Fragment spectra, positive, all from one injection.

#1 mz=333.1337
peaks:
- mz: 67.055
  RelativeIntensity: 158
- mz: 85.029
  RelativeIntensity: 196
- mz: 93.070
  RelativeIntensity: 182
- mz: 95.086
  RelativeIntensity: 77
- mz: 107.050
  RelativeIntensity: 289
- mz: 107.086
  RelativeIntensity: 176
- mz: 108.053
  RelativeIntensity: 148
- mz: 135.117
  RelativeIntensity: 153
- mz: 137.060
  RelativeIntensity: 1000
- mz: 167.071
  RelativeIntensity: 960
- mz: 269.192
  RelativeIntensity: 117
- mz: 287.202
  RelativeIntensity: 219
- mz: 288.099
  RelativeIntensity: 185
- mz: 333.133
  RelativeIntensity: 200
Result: The ion is C18H21O6+. tR 10.6 min.
Fragment ions: m/z 67.055 C5H7+; m/z 85.029 C4H5O2+; m/z 93.070 C7H9+; m/z 95.086 C7H11+; m/z 107.050 C7H7O+; m/z 107.086 C8H11+; m/z 135.117 C10H15+; m/z 137.060 C8H9O2+; m/z 167.071 C9H11O3+; m/z 333.133 C18H21O6+ (precursor)

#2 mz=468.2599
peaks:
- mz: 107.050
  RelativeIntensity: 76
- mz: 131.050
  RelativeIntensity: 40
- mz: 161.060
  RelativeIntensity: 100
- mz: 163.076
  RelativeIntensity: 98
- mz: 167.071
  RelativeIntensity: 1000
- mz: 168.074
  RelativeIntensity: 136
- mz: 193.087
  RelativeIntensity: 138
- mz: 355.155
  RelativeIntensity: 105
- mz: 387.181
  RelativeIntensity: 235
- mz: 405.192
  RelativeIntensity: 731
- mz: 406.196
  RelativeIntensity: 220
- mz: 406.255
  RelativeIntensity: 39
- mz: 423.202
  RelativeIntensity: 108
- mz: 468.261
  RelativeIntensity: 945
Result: Likely formula C24H34O8 ([M+NH4]+, ion C24H38NO8+). tR 10.6 min.
Chance of each structure for C24H34O8 [M+NH4]+: COCC(Cc1cc(OC)c(O)c(OC)c1)C(COC)Cc1cc(OC)c(O)c(OC)c1 (in silico) 0.15; not listed 0.85
Fragment ions: m/z 107.050 C7H7O+; m/z 131.050 C9H7O+; m/z 161.060 C10H9O2+; m/z 163.076 C10H11O2+; m/z 167.071 C9H11O3+; m/z 193.087 C11H13O3+; m/z 355.155 C21H23O5+; m/z 405.192 C22H29O7+ loss of C2H9NO; m/z 468.261 C24H38NO8+ (precursor)

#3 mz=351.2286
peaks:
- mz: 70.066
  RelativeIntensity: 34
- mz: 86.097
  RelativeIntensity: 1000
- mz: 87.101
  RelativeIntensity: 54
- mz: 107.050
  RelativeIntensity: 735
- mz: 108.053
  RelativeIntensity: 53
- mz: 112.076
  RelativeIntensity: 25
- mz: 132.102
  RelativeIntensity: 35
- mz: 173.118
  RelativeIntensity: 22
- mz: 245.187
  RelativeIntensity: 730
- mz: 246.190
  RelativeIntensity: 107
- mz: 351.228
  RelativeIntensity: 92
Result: Likely formula C19H30N2O4 ([M+H]+, ion C19H31N2O4+). Class: Carboxylic acids and derivatives. tR 10.5 min.
Fragment ions: m/z 86.097 C5H12N+; m/z 107.050 C7H7O+; m/z 245.187 C12H25N2O3+; m/z 351.228 C19H31N2O4+ (precursor)

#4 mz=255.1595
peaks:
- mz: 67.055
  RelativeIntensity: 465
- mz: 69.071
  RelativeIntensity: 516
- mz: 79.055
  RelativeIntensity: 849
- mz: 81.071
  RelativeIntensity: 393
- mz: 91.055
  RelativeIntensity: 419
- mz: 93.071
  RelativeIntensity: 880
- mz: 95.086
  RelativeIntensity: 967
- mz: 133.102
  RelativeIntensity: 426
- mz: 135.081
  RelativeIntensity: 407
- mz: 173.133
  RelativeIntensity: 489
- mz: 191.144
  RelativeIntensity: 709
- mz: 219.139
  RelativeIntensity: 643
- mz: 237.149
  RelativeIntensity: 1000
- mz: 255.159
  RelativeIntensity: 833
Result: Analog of 3-(5,6-dihydroxyheptyl)-4-methyl-2H-furan-5-one (CC1=C(CCCCC(O)C(C)O)COC1=O); mass difference +26.0157, +C2H2. (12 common, 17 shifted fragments) Ion C14H23O4+, neutral C14H22O4. The link is tentative. tR 10.6 min.
Fragment ions: m/z 67.055 C5H7+; m/z 69.071 C5H9+; m/z 79.055 C6H7+; m/z 81.071 C6H9+; m/z 91.055 C7H7+; m/z 93.071 C7H9+; m/z 95.086 C7H11+; m/z 133.102 C10H13+; m/z 135.081 C9H11O+; m/z 173.133 C13H17+ loss of CH6O4; m/z 191.144 C13H19O+ loss of CH2O2 + H2O; m/z 219.139 C14H19O2+ loss of 2 H2O; m/z 237.149 C14H21O3+ loss of H2O; m/z 255.159 C14H23O4+ (precursor)

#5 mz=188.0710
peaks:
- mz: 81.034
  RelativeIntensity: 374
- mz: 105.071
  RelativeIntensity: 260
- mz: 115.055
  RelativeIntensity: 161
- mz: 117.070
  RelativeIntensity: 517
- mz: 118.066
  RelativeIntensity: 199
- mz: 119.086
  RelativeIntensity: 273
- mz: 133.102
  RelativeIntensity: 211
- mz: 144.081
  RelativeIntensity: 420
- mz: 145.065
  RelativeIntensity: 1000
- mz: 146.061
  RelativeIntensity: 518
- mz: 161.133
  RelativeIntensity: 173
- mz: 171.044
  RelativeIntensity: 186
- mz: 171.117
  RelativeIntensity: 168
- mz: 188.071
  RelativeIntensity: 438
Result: The ion is C11H10NO2+. tR 10.6 min.
Fragment ions: m/z 81.034 C5H5O+; m/z 105.071 C8H9+ loss of C3HNO2; m/z 115.055 C9H7+ loss of C2H3NO2; m/z 117.070 C9H9+ loss of C2HNO2; m/z 118.066 C8H8N+ loss of C3H2O2; m/z 144.081 C10H10N+ loss of CO2; m/z 145.065 C10H9O+ loss of HNCO; m/z 146.061 C9H8NO+ loss of C2H2O; m/z 188.071 C11H10NO2+ (precursor)

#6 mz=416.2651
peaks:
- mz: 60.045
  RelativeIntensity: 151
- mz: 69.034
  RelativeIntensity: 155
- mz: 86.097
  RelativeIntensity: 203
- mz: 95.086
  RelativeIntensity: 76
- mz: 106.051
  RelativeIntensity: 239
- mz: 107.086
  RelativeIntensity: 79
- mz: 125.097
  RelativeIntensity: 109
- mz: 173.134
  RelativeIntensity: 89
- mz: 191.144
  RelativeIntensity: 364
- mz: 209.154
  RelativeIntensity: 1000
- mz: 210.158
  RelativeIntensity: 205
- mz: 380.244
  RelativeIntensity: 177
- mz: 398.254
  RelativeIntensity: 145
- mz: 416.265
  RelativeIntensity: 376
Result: Likely formula C21H37NO7 ([M+H]+, ion C21H38NO7+). tR 10.5 min.
Fragment ions: m/z 60.045 C2H6NO+; m/z 69.034 C4H5O+; m/z 86.097 C5H12N+; m/z 95.086 C7H11+; m/z 106.051 C3H8NO3+; m/z 107.086 C8H11+; m/z 125.097 C8H13O+; m/z 173.134 C13H17+; m/z 191.144 C13H19O+; m/z 209.154 C13H21O2+; m/z 380.244 C21H34NO5+ loss of 2 H2O; m/z 416.265 C21H38NO7+ (precursor)

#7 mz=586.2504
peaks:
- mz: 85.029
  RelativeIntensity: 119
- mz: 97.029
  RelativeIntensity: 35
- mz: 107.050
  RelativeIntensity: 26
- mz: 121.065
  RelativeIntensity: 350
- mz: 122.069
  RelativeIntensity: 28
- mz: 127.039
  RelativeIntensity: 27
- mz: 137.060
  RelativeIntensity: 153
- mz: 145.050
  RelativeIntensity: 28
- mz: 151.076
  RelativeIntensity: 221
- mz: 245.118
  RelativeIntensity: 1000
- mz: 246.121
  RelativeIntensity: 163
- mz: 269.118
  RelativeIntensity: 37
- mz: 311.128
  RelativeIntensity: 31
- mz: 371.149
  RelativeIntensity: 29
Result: Likely formula C27H36O13 ([M+NH4]+, ion C27H40NO13+). tR 10.4 min.
Fragment ions: m/z 85.029 C4H5O2+; m/z 121.065 C8H9O+; m/z 137.060 C8H9O2+; m/z 151.076 C9H11O2+; m/z 245.118 C15H17O3+

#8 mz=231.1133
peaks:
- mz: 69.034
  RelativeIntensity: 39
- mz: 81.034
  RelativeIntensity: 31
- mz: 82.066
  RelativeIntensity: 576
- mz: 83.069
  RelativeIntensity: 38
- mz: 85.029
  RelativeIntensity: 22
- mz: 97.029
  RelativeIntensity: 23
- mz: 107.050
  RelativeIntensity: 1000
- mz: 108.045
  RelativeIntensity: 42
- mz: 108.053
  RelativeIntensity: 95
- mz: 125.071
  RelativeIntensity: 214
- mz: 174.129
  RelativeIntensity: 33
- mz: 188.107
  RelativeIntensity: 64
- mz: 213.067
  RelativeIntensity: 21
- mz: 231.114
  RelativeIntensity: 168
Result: Likely formula C13H14N2O2 ([M+H]+, ion C13H15N2O2+). tR 10.6 min.
Chance of each structure for C13H14N2O2 [M+H]+: N-[(4-hydroxyphenyl)methyl]-1-methylpyrrole-2-carboxamide, Cn1cccc1C(=O)NCc1ccc(O)cc1 0.18; not listed 0.82
Fragment ions: m/z 82.066 C5H8N+; m/z 107.050 C7H7O+; m/z 108.045 C6H6NO+; m/z 125.071 C6H9N2O+; m/z 188.107 C12H14NO+ loss of HNCO; m/z 231.114 C13H15N2O2+ (precursor)

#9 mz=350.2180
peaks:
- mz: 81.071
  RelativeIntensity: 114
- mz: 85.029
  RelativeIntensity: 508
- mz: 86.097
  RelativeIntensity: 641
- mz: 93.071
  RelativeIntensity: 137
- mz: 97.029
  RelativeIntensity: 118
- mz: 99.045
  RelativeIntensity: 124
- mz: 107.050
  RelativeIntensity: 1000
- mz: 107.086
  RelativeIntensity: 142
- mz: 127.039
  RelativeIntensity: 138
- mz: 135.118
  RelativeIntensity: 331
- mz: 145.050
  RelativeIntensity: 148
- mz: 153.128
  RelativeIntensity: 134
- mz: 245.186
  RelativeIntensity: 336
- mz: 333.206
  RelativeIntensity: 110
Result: The ion is C16H32NO7+. tR 10.5 min.
Fragment ions: m/z 81.071 C6H9+; m/z 85.029 C4H5O2+; m/z 93.071 C7H9+; m/z 97.029 C5H5O2+; m/z 99.045 C5H7O2+; m/z 107.050 C7H7O+; m/z 107.086 C8H11+; m/z 127.039 C6H7O3+; m/z 135.118 C10H15+; m/z 145.050 C6H9O4+; m/z 153.128 C10H17O+

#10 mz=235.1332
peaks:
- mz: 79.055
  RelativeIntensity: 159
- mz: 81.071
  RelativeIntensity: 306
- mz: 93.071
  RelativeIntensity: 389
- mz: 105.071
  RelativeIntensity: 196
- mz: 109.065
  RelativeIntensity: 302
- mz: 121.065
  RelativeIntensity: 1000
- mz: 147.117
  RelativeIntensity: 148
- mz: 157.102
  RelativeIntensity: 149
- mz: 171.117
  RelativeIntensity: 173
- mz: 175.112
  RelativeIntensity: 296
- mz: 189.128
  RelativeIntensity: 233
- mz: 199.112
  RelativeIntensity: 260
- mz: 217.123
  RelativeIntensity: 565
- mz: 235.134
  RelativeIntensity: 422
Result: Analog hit: Rupestonic acid | C=C(C(=O)O)C1CCC(C)C2CC(=O)C(C)=C2C1 | [M+H]+ | delta -14.0157 | -CH2. 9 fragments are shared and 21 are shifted. Ion C14H19O3+, neutral C14H18O3. The link is tentative. tR 10.7 min.
Fragment ions: m/z 79.055 C6H7+; m/z 81.071 C6H9+; m/z 93.071 C7H9+; m/z 105.071 C8H9+; m/z 109.065 C7H9O+; m/z 121.065 C8H9O+; m/z 147.117 C11H15+ loss of C3H4O3; m/z 157.102 C12H13+ loss of C2H6O3; m/z 171.117 C13H15+ loss of CH2O2 + H2O; m/z 175.112 C12H15O+ loss of C2H4O2; m/z 189.128 C13H17O+ loss of CH2O2; m/z 199.112 C14H15O+ loss of 2 H2O; m/z 217.123 C14H17O2+ loss of H2O; m/z 235.134 C14H19O3+ (precursor)

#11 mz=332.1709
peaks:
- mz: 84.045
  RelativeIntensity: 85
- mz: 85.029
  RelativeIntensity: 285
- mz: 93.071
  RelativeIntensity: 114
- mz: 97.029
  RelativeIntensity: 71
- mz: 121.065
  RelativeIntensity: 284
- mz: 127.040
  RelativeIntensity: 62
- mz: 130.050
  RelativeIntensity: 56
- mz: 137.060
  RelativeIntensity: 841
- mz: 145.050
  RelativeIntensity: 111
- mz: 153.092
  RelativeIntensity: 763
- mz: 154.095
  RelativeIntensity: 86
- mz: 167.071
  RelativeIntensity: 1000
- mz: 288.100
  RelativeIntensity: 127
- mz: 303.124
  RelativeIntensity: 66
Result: The ion is C15H26NO7+. tR 10.4 min.
Fragment ions: m/z 85.029 C4H5O2+; m/z 93.071 C7H9+; m/z 97.029 C5H5O2+; m/z 121.065 C8H9O+; m/z 127.040 C6H7O3+; m/z 137.060 C8H9O2+; m/z 145.050 C6H9O4+; m/z 153.092 C9H13O2+; m/z 167.071 C9H11O3+

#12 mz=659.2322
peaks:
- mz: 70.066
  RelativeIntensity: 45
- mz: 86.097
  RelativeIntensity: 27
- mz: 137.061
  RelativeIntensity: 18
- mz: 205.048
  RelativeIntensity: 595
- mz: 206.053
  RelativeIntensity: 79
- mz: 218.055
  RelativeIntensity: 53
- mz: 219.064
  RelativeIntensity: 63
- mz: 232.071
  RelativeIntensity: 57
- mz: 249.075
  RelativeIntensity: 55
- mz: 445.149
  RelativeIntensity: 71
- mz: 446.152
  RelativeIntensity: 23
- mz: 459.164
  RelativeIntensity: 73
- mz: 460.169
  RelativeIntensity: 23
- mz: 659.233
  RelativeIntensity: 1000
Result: Likely formula C31H40O14 ([M+Na]+, ion C31H40NaO14+). tR 10.6 min.
Chance of each structure for C31H40O14 [M+Na]+: COc1cc(C(O)C(CO)Oc2ccc(C(O)C(CO)Oc3c(OC)cc(C(O)C(O)CO)cc3OC)cc2OC)ccc1O 0.09; COc1cc(C(O)C(CO)Oc2c(OC)cc(C(O)C(CO)Oc3c(OC)cc(CO)cc3OC)cc2OC)cc(OC)c1O (in silico) 0.03; not listed 0.88
Fragment ions: m/z 205.048 C9H10NaO4+; m/z 219.064 C10H12NaO4+; m/z 249.075 C11H14NaO5+; m/z 445.149 C21H26NaO9+; m/z 459.164 C22H28NaO9+; m/z 659.233 C31H40NaO14+ (precursor)

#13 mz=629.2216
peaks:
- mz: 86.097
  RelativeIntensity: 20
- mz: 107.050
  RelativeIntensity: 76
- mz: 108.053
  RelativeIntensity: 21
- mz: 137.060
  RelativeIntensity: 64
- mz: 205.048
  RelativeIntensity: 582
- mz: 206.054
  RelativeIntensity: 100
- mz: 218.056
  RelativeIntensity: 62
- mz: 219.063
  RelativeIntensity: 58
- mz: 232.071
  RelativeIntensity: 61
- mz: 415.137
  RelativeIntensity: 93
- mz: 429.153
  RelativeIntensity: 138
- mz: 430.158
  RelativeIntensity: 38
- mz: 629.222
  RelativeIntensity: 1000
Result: Likely formula C30H38O13 ([M+Na]+, ion C30H38NaO13+). tR 10.7 min.
Chance of each structure for C30H38O13 [M+Na]+: COc1cc(C(O)C(CO)Oc2c(OC)cc(C(O)C(CO)Oc3c(OC)cc(CO)cc3OC)cc2OC)ccc1O (in silico) 0.19; not listed 0.81
Fragment ions: m/z 107.050 C7H7O+; m/z 137.060 C8H9O2+; m/z 205.048 C9H10NaO4+; m/z 218.056 C10H11NaO4+•; m/z 219.063 C10H12NaO4+; m/z 232.071 C11H13NaO4+•; m/z 429.153 C21H26NaO8+; m/z 629.222 C30H38NaO13+ (precursor)

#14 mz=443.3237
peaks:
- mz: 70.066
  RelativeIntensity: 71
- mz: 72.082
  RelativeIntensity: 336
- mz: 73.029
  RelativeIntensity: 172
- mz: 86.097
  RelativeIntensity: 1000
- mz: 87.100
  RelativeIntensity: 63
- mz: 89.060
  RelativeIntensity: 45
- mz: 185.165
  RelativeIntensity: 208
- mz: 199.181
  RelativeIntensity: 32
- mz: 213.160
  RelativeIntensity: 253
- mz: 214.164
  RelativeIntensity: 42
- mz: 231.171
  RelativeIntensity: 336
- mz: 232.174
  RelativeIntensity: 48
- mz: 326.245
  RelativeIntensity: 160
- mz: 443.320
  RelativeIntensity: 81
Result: Likely formula C22H42N4O5 ([M+H]+, ion C22H43N4O5+). tR 10.5 min.
Chance of each structure for C22H42N4O5 [M+H]+: CC(C)CC(NC(=O)C(NC(=O)C(CC(C)C)NC(=O)C(N)C(C)C)C(C)C)C(=O)O 0.11; not listed 0.89
Fragment ions: m/z 70.066 C4H8N+; m/z 72.082 C4H10N+; m/z 73.029 C3H5O2+; m/z 86.097 C5H12N+; m/z 185.165 C10H21N2O+; m/z 213.160 C11H21N2O2+; m/z 231.171 C11H23N2O3+; m/z 326.245 C17H32N3O3+; m/z 443.320 C22H43N4O5+ (precursor)

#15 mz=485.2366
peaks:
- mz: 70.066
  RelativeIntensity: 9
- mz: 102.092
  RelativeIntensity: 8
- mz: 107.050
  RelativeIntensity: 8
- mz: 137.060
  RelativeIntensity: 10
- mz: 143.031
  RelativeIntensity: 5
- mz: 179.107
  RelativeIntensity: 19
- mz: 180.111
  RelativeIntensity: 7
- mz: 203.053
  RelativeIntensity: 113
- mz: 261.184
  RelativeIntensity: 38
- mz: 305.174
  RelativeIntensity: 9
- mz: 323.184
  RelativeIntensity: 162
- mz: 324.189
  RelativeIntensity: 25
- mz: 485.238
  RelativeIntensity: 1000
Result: Likely formula C22H38O10 ([M+Na]+, ion C22H38NaO10+). tR 10.4 min.
Fragment ions: m/z 107.050 C7H7O+; m/z 137.060 C8H9O2+; m/z 179.107 C11H15O2+; m/z 203.053 C6H12NaO6+; m/z 261.184 C15H26NaO2+; m/z 305.174 C16H26NaO4+; m/z 323.184 C16H28NaO5+; m/z 485.238 C22H38NaO10+ (precursor)

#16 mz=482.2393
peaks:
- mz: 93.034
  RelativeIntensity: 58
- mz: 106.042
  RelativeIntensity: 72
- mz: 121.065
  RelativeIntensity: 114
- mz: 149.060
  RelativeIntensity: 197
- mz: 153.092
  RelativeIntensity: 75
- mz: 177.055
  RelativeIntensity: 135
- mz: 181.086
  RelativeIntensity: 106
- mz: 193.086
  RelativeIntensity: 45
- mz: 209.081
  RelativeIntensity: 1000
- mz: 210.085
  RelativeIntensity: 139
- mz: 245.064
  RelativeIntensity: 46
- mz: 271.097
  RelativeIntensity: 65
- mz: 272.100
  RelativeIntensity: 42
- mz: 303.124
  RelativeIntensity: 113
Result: Likely formula C24H32O9 ([M+NH4]+, ion C24H36NO9+). tR 10.7 min.
Fragment ions: m/z 93.034 C6H5O+; m/z 121.065 C8H9O+; m/z 149.060 C9H9O2+; m/z 153.092 C9H13O2+; m/z 177.055 C10H9O3+; m/z 181.086 C10H13O3+; m/z 193.086 C11H13O3+; m/z 209.081 C11H13O4+; m/z 303.124 C17H19O5+

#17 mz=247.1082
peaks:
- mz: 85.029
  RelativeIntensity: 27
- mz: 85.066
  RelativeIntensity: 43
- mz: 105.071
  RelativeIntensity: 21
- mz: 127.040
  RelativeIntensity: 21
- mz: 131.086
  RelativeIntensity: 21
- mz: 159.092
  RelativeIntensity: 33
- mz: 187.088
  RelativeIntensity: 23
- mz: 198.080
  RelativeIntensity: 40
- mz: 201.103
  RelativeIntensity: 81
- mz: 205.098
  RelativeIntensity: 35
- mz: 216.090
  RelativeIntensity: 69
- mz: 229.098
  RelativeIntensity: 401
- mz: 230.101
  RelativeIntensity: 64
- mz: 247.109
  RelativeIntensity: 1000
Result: Likely formula C13H14N2O3 ([M+H]+, ion C13H15N2O3+). tR 10.6 min.
Fragment ions: m/z 85.029 C4H5O2+; m/z 85.066 C5H9O+; m/z 105.071 C8H9+; m/z 127.040 C6H7O3+; m/z 131.086 C10H11+; m/z 159.092 C10H11N2+ loss of C3H4O3; m/z 187.088 C11H11N2O+ loss of C2H4O2; m/z 201.103 C12H13N2O+ loss of CH2O2; m/z 205.098 C11H13N2O2+ loss of C2H2O; m/z 216.090 C12H12N2O2+•; m/z 229.098 C13H13N2O2+ loss of H2O; m/z 247.109 C13H15N2O3+ (precursor)

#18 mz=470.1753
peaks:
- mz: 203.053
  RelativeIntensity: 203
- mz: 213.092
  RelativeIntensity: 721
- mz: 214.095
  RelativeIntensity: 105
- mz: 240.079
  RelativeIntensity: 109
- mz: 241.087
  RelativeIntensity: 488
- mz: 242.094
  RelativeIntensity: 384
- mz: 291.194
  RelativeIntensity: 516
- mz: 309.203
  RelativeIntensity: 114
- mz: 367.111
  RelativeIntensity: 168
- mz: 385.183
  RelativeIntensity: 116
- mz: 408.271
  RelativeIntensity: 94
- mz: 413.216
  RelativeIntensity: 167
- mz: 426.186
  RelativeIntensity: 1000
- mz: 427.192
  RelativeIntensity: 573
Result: Unassigned. tR 10.4 min.

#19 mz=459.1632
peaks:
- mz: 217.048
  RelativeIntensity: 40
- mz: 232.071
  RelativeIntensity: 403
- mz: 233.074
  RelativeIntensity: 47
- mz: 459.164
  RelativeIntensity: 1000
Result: Likely formula C22H28O9 ([M+Na]+, ion C22H28NaO9+). tR 10.7 min.
Chance of each structure for C22H28O9 [M+Na]+: COc1cc(C(O)C(CO)Oc2c(OC)cc(C=CCO)cc2OC)cc(OC)c1O 0.49; not listed 0.51
Fragment ions: m/z 217.048 C10H10NaO4+; m/z 232.071 C11H13NaO4+•; m/z 459.164 C22H28NaO9+ (precursor)

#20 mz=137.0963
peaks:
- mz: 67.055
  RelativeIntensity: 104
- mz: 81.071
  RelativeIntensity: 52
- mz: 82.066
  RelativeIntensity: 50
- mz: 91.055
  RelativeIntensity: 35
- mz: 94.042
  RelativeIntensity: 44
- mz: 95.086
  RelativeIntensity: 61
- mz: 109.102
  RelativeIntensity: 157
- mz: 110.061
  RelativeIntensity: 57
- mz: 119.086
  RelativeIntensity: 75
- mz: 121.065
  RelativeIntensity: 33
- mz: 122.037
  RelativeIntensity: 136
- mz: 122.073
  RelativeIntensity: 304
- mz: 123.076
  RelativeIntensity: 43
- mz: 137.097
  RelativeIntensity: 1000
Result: Likely formula C9H12O ([M+H]+, ion C9H13O+). tR 10.6 min.
Chance of each structure for C9H12O [M+H]+: Mesitol, Cc1cc(C)c(O)c(C)c1 0.37; 2,4,4-trimethylcyclohexa-2,5-dien-1-one, CC1=CC(C)(C)C=CC1=O 0.20; 2,3,6-Trimethylphenol, Cc1ccc(C)c(O)c1C 0.06; 3,4,5-trimethylphenol, Cc1cc(O)cc(C)c1C 0.05; 2,3,5-trimethylphenol, Cc1cc(C)c(C)c(O)c1 0.04; not listed 0.28
Fragment ions: m/z 67.055 C5H7+ loss of C4H6O; m/z 81.071 C6H9+ loss of C3H4O; m/z 91.055 C7H7+ loss of C2H6O; m/z 94.042 C6H6O+•; m/z 95.086 C7H11+ loss of C2H2O; m/z 109.102 C8H13+ loss of CO; m/z 119.086 C9H11+ loss of H2O; m/z 121.065 C8H9O+ loss of CH4; m/z 122.073 C8H10O+•; m/z 137.097 C9H13O+ (precursor)

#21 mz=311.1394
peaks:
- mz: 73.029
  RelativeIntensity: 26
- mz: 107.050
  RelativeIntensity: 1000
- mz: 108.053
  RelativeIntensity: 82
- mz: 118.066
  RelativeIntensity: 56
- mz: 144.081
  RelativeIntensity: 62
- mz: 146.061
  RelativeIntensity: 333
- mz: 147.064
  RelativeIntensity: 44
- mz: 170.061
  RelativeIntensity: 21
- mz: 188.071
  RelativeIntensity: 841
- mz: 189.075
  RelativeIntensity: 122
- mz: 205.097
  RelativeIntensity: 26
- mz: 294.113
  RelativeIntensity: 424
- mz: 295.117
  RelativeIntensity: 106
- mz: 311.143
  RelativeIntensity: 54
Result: Level 3: C18H18N2O3 | [M+H]+ | O=C(O)C(Cc1c[nH]c2ccccc12)NCc1ccccc1O or isomer. tR 10.6 min.
Fragment ions: m/z 107.050 C7H7O+; m/z 118.066 C8H8N+; m/z 144.081 C10H10N+; m/z 146.061 C9H8NO+; m/z 170.061 C11H8NO+; m/z 188.071 C11H10NO2+; m/z 294.113 C18H16NO3+ loss of NH3; m/z 311.143 C18H19N2O3+ (precursor)

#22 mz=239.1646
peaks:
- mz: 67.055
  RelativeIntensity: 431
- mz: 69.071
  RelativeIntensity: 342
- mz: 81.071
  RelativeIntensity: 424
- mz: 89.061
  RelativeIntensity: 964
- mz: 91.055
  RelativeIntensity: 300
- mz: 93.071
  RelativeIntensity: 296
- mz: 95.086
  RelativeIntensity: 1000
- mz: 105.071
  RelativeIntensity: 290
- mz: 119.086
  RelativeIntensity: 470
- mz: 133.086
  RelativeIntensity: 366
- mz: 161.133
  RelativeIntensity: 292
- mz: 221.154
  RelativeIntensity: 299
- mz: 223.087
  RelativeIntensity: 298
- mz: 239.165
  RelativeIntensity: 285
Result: The ion is C14H23O3+. tR 10.6 min.
Fragment ions: m/z 67.055 C5H7+; m/z 69.071 C5H9+; m/z 81.071 C6H9+; m/z 91.055 C7H7+; m/z 93.071 C7H9+; m/z 95.086 C7H11+; m/z 105.071 C8H9+; m/z 119.086 C9H11+; m/z 161.133 C12H17+ loss of C2H6O3; m/z 221.154 C14H21O2+ loss of H2O; m/z 239.165 C14H23O3+ (precursor)

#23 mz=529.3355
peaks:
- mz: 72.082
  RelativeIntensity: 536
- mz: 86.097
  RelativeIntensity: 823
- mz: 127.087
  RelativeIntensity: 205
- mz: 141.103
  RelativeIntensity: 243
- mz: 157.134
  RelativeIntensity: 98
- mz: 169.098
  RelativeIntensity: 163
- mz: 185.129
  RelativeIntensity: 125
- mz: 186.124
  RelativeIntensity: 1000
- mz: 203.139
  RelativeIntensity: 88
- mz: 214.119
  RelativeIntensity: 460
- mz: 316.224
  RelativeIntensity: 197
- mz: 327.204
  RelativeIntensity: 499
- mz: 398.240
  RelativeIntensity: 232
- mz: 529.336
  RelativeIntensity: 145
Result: Likely formula C24H44N6O7 ([M+H]+, ion C24H45N6O7+). Class: Carboxylic acids and derivatives. tR 10.4 min.
Fragment ions: m/z 72.082 C4H10N+; m/z 86.097 C5H12N+; m/z 127.087 C6H11N2O+; m/z 141.103 C7H13N2O+; m/z 157.134 C8H17N2O+; m/z 169.098 C8H13N2O2+; m/z 185.129 C9H17N2O2+; m/z 186.124 C8H16N3O2+; m/z 214.119 C9H16N3O3+; m/z 327.204 C15H27N4O4+; m/z 529.336 C24H45N6O7+ (precursor)

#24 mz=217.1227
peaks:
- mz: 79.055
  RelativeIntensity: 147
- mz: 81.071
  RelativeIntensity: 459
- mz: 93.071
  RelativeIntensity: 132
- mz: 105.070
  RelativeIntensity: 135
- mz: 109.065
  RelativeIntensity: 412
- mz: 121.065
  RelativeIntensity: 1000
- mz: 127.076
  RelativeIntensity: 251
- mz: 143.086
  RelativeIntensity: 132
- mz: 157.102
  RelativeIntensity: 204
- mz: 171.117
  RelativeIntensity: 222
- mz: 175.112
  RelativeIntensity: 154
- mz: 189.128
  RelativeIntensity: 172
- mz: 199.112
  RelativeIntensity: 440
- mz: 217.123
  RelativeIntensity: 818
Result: The ion is C14H17O2+. tR 10.7 min.
Fragment ions: m/z 79.055 C6H7+; m/z 81.071 C6H9+; m/z 93.071 C7H9+; m/z 105.070 C8H9+; m/z 109.065 C7H9O+; m/z 121.065 C8H9O+ loss of C6H8O; m/z 127.076 C7H11O2+ loss of C7H6; m/z 143.086 C11H11+ loss of C3H6O2; m/z 157.102 C12H13+ loss of C2H4O2; m/z 171.117 C13H15+ loss of CH2O2; m/z 175.112 C12H15O+ loss of C2H2O; m/z 189.128 C13H17O+ loss of CO; m/z 199.112 C14H15O+ loss of H2O; m/z 217.123 C14H17O2+ (precursor)

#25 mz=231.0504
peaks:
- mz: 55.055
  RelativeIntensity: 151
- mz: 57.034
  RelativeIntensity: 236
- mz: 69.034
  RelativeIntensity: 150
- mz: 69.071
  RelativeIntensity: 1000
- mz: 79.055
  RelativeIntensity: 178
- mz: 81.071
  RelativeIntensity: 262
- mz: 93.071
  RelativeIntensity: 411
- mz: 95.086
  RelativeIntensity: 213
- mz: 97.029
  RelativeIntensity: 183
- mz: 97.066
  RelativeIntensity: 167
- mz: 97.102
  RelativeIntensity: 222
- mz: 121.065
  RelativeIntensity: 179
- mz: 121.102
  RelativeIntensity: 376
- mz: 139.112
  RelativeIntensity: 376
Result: The ion is C9H11O7+. This ion alone may not settle the call. tR 10.4 min.
Fragment ions: m/z 55.055 C4H7+; m/z 57.034 C3H5O+; m/z 69.034 C4H5O+; m/z 69.071 C5H9+; m/z 79.055 C6H7+; m/z 81.071 C6H9+; m/z 97.029 C5H5O2+; m/z 97.066 C6H9O+

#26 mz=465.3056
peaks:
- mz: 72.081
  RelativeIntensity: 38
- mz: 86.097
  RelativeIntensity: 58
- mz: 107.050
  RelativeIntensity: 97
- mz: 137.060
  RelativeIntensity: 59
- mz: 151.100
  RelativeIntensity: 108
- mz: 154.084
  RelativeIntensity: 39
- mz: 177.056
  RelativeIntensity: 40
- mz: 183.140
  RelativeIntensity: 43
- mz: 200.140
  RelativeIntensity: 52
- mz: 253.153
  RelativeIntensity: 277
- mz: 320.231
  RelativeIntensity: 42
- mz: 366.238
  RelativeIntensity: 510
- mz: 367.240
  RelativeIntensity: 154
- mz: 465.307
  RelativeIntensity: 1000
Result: Likely formula C22H42N4O5 ([M+Na]+, ion C22H42N4NaO5+). tR 10.5 min.
Fragment ions: m/z 72.081 C4H10N+; m/z 86.097 C5H12N+; m/z 107.050 C7H7O+; m/z 137.060 C8H9O2+; m/z 154.084 C6H13NNaO2+; m/z 177.056 C10H9O3+; m/z 183.140 C11H19O2+; m/z 200.140 C9H18N3O2+; m/z 253.153 C11H22N2NaO3+; m/z 366.238 C17H33N3NaO4+ loss of C5H9NO; m/z 465.307 C22H42N4NaO5+ (precursor)

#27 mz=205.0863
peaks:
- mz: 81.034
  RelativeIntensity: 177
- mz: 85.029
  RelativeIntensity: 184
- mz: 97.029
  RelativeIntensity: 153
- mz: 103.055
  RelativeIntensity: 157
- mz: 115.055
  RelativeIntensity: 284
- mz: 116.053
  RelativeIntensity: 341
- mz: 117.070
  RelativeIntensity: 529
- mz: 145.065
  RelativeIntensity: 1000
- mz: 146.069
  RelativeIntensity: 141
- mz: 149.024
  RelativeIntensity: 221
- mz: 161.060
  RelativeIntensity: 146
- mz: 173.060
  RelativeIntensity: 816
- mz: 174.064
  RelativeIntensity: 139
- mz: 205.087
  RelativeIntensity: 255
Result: The ion is C12H13O3+. tR 10.5 min.
Fragment ions: m/z 81.034 C5H5O+; m/z 85.029 C4H5O2+; m/z 97.029 C5H5O2+; m/z 103.055 C8H7+; m/z 115.055 C9H7+ loss of C3H6O3; m/z 117.070 C9H9+ loss of C3H4O3; m/z 145.065 C10H9O+ loss of C2H4O2; m/z 149.024 C8H5O3+ loss of C4H8; m/z 161.060 C10H9O2+ loss of C2H4O; m/z 173.060 C11H9O2+ loss of CH4O; m/z 205.087 C12H13O3+ (precursor)

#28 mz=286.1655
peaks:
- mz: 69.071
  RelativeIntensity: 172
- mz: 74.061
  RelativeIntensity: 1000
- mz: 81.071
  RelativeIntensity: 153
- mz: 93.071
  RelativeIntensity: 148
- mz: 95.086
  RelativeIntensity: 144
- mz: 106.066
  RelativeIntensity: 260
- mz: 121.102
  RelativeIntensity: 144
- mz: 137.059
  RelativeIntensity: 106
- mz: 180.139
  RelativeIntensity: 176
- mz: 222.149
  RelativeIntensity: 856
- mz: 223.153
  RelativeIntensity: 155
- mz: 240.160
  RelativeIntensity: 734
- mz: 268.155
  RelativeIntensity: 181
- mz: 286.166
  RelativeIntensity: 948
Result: The ion is C14H24NO5+. tR 10.5 min.
Fragment ions: m/z 69.071 C5H9+; m/z 74.061 C3H8NO+; m/z 81.071 C6H9+; m/z 93.071 C7H9+; m/z 95.086 C7H11+; m/z 106.066 C7H8N+; m/z 121.102 C9H13+; m/z 180.139 C11H18NO+; m/z 222.149 C13H20NO2+ loss of CH2O2 + H2O; m/z 240.160 C13H22NO3+ loss of CH2O2; m/z 286.166 C14H24NO5+ (precursor)

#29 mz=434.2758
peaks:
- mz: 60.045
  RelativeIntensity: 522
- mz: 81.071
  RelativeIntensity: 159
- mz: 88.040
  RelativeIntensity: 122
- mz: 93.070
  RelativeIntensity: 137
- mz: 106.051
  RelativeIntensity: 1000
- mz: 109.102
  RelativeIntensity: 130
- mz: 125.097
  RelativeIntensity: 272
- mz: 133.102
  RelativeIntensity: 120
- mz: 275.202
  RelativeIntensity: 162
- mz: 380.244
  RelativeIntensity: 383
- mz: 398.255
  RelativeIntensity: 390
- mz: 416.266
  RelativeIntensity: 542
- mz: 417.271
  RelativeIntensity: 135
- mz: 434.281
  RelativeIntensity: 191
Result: Likely formula C21H39NO8 ([M+H]+, ion C21H40NO8+). tR 10.4 min.
Fragment ions: m/z 60.045 C2H6NO+; m/z 81.071 C6H9+; m/z 88.040 C3H6NO2+; m/z 93.070 C7H9+; m/z 106.051 C3H8NO3+; m/z 109.102 C8H13+; m/z 125.097 C8H13O+; m/z 133.102 C10H13+; m/z 275.202 C18H27O2+; m/z 380.244 C21H34NO5+ loss of 3 H2O; m/z 398.255 C21H36NO6+ loss of 2 H2O; m/z 416.266 C21H38NO7+ loss of H2O; m/z 434.281 C21H40NO8+ (precursor)

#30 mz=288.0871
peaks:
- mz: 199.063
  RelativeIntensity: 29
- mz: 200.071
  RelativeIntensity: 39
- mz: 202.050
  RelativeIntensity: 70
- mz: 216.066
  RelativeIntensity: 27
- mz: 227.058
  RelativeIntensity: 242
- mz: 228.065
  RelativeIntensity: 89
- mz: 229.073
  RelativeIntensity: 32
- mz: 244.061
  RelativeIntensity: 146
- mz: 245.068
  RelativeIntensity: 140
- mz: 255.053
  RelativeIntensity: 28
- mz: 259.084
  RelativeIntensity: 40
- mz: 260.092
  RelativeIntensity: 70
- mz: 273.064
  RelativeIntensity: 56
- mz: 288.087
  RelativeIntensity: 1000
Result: Likely formula C15H13NO5 ([M+H]+, ion C15H14NO5+). tR 10.7 min.
Fragment ions: m/z 199.063 C12H9NO2+•; m/z 200.071 C12H10NO2+ loss of C3H4O3; m/z 202.050 C11H8NO3+ loss of C4H6O2; m/z 216.066 C12H10NO3+ loss of C3H4O2; m/z 227.058 C13H9NO3+•; m/z 244.061 C13H10NO4+ loss of C2H4O; m/z 255.053 C14H9NO4+•; m/z 259.084 C14H13NO4+•; m/z 288.087 C15H14NO5+ (precursor)

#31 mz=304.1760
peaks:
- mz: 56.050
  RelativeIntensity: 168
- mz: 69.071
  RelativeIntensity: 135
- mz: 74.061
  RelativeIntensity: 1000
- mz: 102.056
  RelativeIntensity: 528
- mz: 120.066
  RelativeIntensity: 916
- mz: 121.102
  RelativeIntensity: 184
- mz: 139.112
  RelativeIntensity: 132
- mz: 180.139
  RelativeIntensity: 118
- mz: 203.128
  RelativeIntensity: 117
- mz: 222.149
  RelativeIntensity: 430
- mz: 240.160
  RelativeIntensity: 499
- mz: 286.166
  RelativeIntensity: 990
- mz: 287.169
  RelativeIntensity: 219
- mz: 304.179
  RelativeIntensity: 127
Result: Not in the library, but it fragments like 3-hydroxynonanoyl threonine (CCCCCCC(O)CC(=O)NC(C(=O)O)C(C)O) offset by +27.9949 = +CO. (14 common, 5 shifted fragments) That gives C14H25NO6 ([M+H]+). Treat the relationship as a lead only. tR 10.5 min.
Fragment ions: m/z 56.050 C3H6N+; m/z 69.071 C5H9+; m/z 74.061 C3H8NO+; m/z 102.056 C4H8NO2+; m/z 120.066 C4H10NO3+; m/z 121.102 C9H13+; m/z 139.112 C9H15O+; m/z 240.160 C13H22NO3+ loss of CH2O2 + H2O; m/z 286.166 C14H24NO5+ loss of H2O; m/z 304.179 C14H26NO6+ (precursor)

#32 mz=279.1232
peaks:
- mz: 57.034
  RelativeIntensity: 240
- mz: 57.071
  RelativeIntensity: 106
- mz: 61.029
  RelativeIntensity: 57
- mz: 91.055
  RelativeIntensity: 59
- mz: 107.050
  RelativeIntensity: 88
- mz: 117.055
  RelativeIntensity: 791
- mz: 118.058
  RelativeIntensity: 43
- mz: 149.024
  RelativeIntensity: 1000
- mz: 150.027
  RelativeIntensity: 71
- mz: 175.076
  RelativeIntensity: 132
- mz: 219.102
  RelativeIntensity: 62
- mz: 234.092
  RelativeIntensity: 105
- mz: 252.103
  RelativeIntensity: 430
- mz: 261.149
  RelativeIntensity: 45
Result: The ion is C15H19O5+. tR 10.4 min.
Fragment ions: m/z 57.034 C3H5O+; m/z 57.071 C4H9+; m/z 61.029 C2H5O2+; m/z 91.055 C7H7+; m/z 107.050 C7H7O+; m/z 117.055 C5H9O3+; m/z 149.024 C8H5O3+; m/z 175.076 C11H11O2+; m/z 219.102 C13H15O3+ loss of C2H4O2

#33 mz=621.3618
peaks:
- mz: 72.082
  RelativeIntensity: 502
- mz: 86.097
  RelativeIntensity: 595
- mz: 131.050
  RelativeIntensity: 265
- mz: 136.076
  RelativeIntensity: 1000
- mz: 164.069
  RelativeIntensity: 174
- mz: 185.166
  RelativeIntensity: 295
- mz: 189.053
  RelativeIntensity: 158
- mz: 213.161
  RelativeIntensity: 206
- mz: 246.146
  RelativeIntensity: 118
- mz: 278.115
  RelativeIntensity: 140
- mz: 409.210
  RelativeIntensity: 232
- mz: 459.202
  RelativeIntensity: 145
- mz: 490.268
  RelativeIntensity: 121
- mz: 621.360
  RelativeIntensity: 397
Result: Likely formula C30H48N6O8 ([M+H]+, ion C30H49N6O8+). tR 10.5 min.
Fragment ions: m/z 72.082 C4H10N+; m/z 86.097 C5H12N+; m/z 131.050 C9H7O+; m/z 136.076 C8H10NO+; m/z 185.166 C10H21N2O+; m/z 189.053 C7H5N6O+; m/z 213.161 C11H21N2O2+; m/z 246.146 C10H20N3O4+; m/z 278.115 C13H16N3O4+; m/z 409.210 C19H29N4O6+; m/z 459.202 C23H29N3O7+•; m/z 490.268 C24H36N5O6+; m/z 621.360 C30H49N6O8+ (precursor)

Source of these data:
Sample origin: Cyrtopodium glutiniferum
Acquired on: Q Exactive Plus
Preparation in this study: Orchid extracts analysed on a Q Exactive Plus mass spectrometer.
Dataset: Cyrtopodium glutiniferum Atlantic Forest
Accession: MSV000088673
